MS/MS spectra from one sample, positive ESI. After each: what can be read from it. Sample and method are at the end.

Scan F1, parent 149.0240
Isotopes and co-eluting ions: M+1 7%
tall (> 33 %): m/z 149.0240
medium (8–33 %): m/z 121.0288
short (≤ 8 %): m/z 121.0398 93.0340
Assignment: The ion is C8H5O3+. May be an in-source fragment. Retention time: 8.7 min. Energy setting: 30.
Peak formulas, by exact mass: 93.0340 C6H5O+ loss of C2O2 | 121.0288 C7H5O2+ loss of CO | 149.0240 C8H5O3+ precursor

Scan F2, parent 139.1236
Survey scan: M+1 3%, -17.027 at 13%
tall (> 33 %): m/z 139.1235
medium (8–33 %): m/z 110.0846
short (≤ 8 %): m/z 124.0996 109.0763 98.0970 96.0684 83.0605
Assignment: The ion is C8H15N2+. Retention time: 8.7 min. Energy setting: 30.
Peak formulas, by exact mass: 83.0605 C4H7N2+ loss of C4H8 | 98.0970 C6H12N+ loss of C2H3N | 109.0763 C6H9N2+ loss of C2H6 | 139.1235 C8H15N2+ precursor
Candidates, with the chance of each: C4mim, CCCCn1cc[n+](C)c1 as [M]+, p=20% | 5-butan-2-yl-2-methyl-1H-imidazole, CCC(C)c1cnc(C)[nH]1 as [M+H]+, p=9% | 5-butan-2-yl-1-methylimidazole, CCC(C)c1cncn1C as [M+H]+, p=5% | something else, p=66%

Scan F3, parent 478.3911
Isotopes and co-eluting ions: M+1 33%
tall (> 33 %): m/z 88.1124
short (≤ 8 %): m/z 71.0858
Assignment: The ion is C29H52NO4+. Retention time: 8.7 min. Energy setting: 30.
Peak formulas, by exact mass: 88.1124 C5H14N+

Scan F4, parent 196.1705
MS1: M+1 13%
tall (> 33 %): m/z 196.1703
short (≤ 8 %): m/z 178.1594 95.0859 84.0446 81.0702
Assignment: The ion is C12H22NO+. Retention time: 8.7 min. Energy setting: 30.
Peak formulas, by exact mass: 81.0702 C6H9+ | 84.0446 C4H6NO+ | 95.0859 C7H11+ | 178.1594 C12H20N+ loss of H2O | 196.1703 C12H22NO+ precursor

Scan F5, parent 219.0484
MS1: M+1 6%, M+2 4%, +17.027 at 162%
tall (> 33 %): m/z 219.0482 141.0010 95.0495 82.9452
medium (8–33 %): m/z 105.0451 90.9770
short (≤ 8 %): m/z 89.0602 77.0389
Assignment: C12H10O2S, seen as [M+H]+; assigned to Diphenylsulfone, O=S(=O)(c1ccccc1)c1ccccc1. Retention time: 8.7 min. Energy setting: 30.
Peak formulas, by exact mass: 77.0389 C6H5+ phenyl | 95.0495 C6H7O+ | 141.0010 C6H5O2S+ (piece *S(=O)(=O)c1ccccc1) | 219.0482 C12H11O2S+ precursor
Candidates for C12H10O2S [M+H]+, with the chance of each: Diphenylsulfone, O=S(=O)(c1ccccc1)c1ccccc1, p=91% | something else, p=9%

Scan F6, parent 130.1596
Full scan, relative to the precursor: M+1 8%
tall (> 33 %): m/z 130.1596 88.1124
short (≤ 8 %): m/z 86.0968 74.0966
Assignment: The ion is C8H20N+. Likely class: Organonitrogen compounds. Retention time: 8.7 min. Energy setting: 30.
Peak formulas, by exact mass: 74.0966 C4H12N+ loss of C4H8 | 88.1124 C5H14N+ loss of C3H6 | 130.1596 C8H20N+ precursor

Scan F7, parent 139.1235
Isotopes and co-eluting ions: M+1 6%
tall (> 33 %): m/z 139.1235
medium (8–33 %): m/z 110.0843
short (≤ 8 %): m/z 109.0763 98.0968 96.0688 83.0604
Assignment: The ion is C8H15N2+. Retention time: 8.7 min. Energy setting: 30.
Peak formulas, by exact mass: 83.0604 C4H7N2+ loss of C4H8 | 98.0968 C6H12N+ loss of C2H3N | 109.0763 C6H9N2+ loss of C2H6 | 139.1235 C8H15N2+ precursor
Candidates, with the chance of each: C4mim, CCCCn1cc[n+](C)c1 as [M]+, p=20% | 5-butan-2-yl-2-methyl-1H-imidazole, CCC(C)c1cnc(C)[nH]1 as [M+H]+, p=9% | 5-butan-2-yl-1-methylimidazole, CCC(C)c1cncn1C as [M+H]+, p=5% | something else, p=66%

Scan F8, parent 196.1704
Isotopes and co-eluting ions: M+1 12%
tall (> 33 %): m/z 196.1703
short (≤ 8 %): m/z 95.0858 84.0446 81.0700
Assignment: The ion is C12H22NO+. Retention time: 8.7 min. Energy setting: 30.
Peak formulas, by exact mass: 81.0700 C6H9+ | 84.0446 C4H6NO+ | 95.0858 C7H11+ | 196.1703 C12H22NO+ precursor

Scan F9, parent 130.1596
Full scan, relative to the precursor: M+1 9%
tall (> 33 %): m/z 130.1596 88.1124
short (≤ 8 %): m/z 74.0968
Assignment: The ion is C8H20N+. Retention time: 8.7 min. Energy setting: 30.
Peak formulas, by exact mass: 74.0968 C4H12N+ loss of C4H8 | 88.1124 C5H14N+ loss of C3H6 | 130.1596 C8H20N+ precursor

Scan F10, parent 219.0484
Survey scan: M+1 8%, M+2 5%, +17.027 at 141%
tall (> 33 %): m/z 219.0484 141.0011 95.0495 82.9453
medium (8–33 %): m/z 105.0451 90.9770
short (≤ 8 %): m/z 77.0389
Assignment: C12H10O2S, seen as [M+H]+; assigned to Diphenylsulfone, O=S(=O)(c1ccccc1)c1ccccc1. Retention time: 8.7 min. Energy setting: 30.
Peak formulas, by exact mass: 77.0389 C6H5+ phenyl | 95.0495 C6H7O+ | 141.0011 C6H5O2S+ (piece *S(=O)(=O)c1ccccc1) | 219.0484 C12H11O2S+ precursor
Candidates for C12H10O2S [M+H]+, with the chance of each: Diphenylsulfone, O=S(=O)(c1ccccc1)c1ccccc1, p=91% | something else, p=9%

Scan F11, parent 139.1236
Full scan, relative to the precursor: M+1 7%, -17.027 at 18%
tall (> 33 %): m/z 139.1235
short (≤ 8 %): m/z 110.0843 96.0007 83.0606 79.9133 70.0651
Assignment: The ion is C8H15N2+. Retention time: 8.8 min. Energy setting: 30.
Peak formulas, by exact mass: 70.0651 C4H8N+ loss of C4H7N | 83.0606 C4H7N2+ loss of C4H8 | 139.1235 C8H15N2+ precursor
Candidates, with the chance of each: C4mim, CCCCn1cc[n+](C)c1 as [M]+, p=30% | 5-butan-2-yl-2-methyl-4H-imidazole, CCC(C)C1=NC(C)=NC1 as [M+H]+, p=10% | something else, p=60%

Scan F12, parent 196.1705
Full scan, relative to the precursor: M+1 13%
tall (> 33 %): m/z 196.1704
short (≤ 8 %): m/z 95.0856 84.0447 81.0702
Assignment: The ion is C12H22NO+. Retention time: 8.8 min. Energy setting: 30.
Peak formulas, by exact mass: 81.0702 C6H9+ | 84.0447 C4H6NO+ | 95.0856 C7H11+ | 196.1704 C12H22NO+ precursor

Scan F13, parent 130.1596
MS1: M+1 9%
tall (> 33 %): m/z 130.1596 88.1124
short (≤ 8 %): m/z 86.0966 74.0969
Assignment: The ion is C8H20N+. Retention time: 8.8 min. Energy setting: 30.
Peak formulas, by exact mass: 74.0969 C4H12N+ loss of C4H8 | 88.1124 C5H14N+ loss of C3H6 | 130.1596 C8H20N+ precursor

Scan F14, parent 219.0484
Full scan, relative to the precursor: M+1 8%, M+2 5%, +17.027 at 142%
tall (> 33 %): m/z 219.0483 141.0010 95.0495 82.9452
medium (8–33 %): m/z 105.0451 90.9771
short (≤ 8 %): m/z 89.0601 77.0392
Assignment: C12H10O2S, seen as [M+H]+; assigned to Diphenylsulfone, O=S(=O)(c1ccccc1)c1ccccc1. Retention time: 8.8 min. Energy setting: 30.
Peak formulas, by exact mass: 77.0392 C6H5+ phenyl | 95.0495 C6H7O+ | 141.0010 C6H5O2S+ (piece *S(=O)(=O)c1ccccc1) | 219.0483 C12H11O2S+ precursor
Candidates for C12H10O2S [M+H]+, with the chance of each: Diphenylsulfone, O=S(=O)(c1ccccc1)c1ccccc1, p=91% | something else, p=9%

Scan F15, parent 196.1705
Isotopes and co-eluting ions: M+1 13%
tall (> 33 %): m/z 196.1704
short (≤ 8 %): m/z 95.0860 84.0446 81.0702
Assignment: The ion is C12H22NO+. Retention time: 8.8 min. Energy setting: 30.
Peak formulas, by exact mass: 81.0702 C6H9+ | 84.0446 C4H6NO+ | 95.0860 C7H11+ | 196.1704 C12H22NO+ precursor

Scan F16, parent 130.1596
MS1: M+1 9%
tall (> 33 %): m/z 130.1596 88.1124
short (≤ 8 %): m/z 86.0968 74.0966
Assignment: The ion is C8H20N+. Likely class: Organonitrogen compounds. Retention time: 8.8 min. Energy setting: 30.
Peak formulas, by exact mass: 74.0966 C4H12N+ loss of C4H8 | 88.1124 C5H14N+ loss of C3H6 | 130.1596 C8H20N+ precursor

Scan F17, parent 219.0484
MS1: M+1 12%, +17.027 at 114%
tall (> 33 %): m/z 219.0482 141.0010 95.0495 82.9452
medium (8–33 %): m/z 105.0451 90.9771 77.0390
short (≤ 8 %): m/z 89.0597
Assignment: C12H10O2S, seen as [M+H]+; assigned to Diphenylsulfone, O=S(=O)(c1ccccc1)c1ccccc1. Retention time: 8.8 min. Energy setting: 30.
Peak formulas, by exact mass: 77.0390 C6H5+ phenyl | 95.0495 C6H7O+ | 141.0010 C6H5O2S+ (piece *S(=O)(=O)c1ccccc1) | 219.0482 C12H11O2S+ precursor
Candidates for C12H10O2S [M+H]+, with the chance of each: Diphenylsulfone, O=S(=O)(c1ccccc1)c1ccccc1, p=91% | something else, p=9%

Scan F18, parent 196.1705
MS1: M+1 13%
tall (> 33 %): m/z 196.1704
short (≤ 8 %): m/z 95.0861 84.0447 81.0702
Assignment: The ion is C12H22NO+. Retention time: 8.9 min. Energy setting: 30.
Peak formulas, by exact mass: 81.0702 C6H9+ | 84.0447 C4H6NO+ | 95.0861 C7H11+ | 196.1704 C12H22NO+ precursor

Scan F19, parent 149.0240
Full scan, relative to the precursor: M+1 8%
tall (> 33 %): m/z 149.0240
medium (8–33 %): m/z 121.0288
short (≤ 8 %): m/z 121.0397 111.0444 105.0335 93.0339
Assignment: The ion is C8H5O3+. May be an in-source fragment. Retention time: 8.9 min. Energy setting: 30.
Peak formulas, by exact mass: 93.0339 C6H5O+ loss of C2O2 | 105.0335 C7H5O+ loss of CO2 | 121.0288 C7H5O2+ loss of CO | 149.0240 C8H5O3+ precursor

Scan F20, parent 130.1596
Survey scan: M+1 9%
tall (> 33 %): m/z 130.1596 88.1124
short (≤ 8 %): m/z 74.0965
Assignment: The ion is C8H20N+. Likely class: Organonitrogen compounds. Retention time: 8.9 min. Energy setting: 30.
Peak formulas, by exact mass: 88.1124 C5H14N+ loss of C3H6 | 130.1596 C8H20N+ precursor

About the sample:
Organism or sample type: Homo sapiens
Instrument: Thermo Q Exactive Plus Orbitrap
Method: CSH, positive mode
Material: jejunum lumen supernatant
Time: time point 9
Sample: factor: Time point 9
Title: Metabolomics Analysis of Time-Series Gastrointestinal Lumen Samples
